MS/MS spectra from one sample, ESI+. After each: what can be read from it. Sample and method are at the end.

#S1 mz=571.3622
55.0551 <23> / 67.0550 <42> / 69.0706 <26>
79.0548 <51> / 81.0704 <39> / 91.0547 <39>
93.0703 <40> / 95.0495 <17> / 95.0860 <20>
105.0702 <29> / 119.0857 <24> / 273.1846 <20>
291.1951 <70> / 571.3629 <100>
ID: The ion is C34H51O7+. CE 27.5.
Peaks: 55.0551 = C4H7+ | 67.0550 = C5H7+ | 69.0706 = C5H9+ | 79.0548 = C6H7+ | 81.0704 = C6H9+ | 91.0547 = C7H7+ | 93.0703 = C7H9+ | 95.0495 = C6H7O+ | 95.0860 = C7H11+ | 105.0702 = C8H9+ | 119.0857 = C9H11+ | 273.1846 = C18H25O2+ | 291.1951 = C18H27O3+ | 571.3629 = C34H51O7+ precursor

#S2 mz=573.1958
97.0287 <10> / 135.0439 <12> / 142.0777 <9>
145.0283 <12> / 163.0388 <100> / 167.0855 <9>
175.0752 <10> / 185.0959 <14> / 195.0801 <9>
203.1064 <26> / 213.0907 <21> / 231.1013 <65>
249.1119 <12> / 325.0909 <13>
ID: Likely formula C29H32O12 ([M+H]+, ion C29H33O12+). CE 27.5.
Peaks: 97.0287 = C5H5O2+ | 135.0439 = C8H7O2+ | 145.0283 = C9H5O2+ | 163.0388 = C9H7O3+ | 167.0855 = C13H11+ | 175.0752 = C11H11O2+ | 185.0959 = C13H13O+ | 195.0801 = C14H11O+ | 203.1064 = C13H15O2+ | 213.0907 = C14H13O2+ | 231.1013 = C14H15O3+ | 249.1119 = C14H17O4+ | 325.0909 = C15H17O8+

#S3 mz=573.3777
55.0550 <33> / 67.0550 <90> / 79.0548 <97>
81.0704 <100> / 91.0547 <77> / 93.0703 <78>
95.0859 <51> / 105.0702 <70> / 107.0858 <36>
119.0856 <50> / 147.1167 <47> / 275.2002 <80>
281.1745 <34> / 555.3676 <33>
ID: The ion is C34H53O7+. CE 27.5.
Peaks: 55.0550 = C4H7+ | 67.0550 = C5H7+ | 79.0548 = C6H7+ | 81.0704 = C6H9+ | 91.0547 = C7H7+ | 93.0703 = C7H9+ | 95.0859 = C7H11+ | 105.0702 = C8H9+ | 107.0858 = C8H11+ | 119.0856 = C9H11+ | 147.1167 = C11H15+ | 275.2002 = C18H27O2+ | 281.1745 = C16H25O4+ | 555.3676 = C34H51O6+ (loss of H2O)

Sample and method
Source given for the study: Catalpa ovata
Acquired on: Q Exactive
Project: Reference metabolome of Catalpa ovata, several tissues, redundant spectra removed
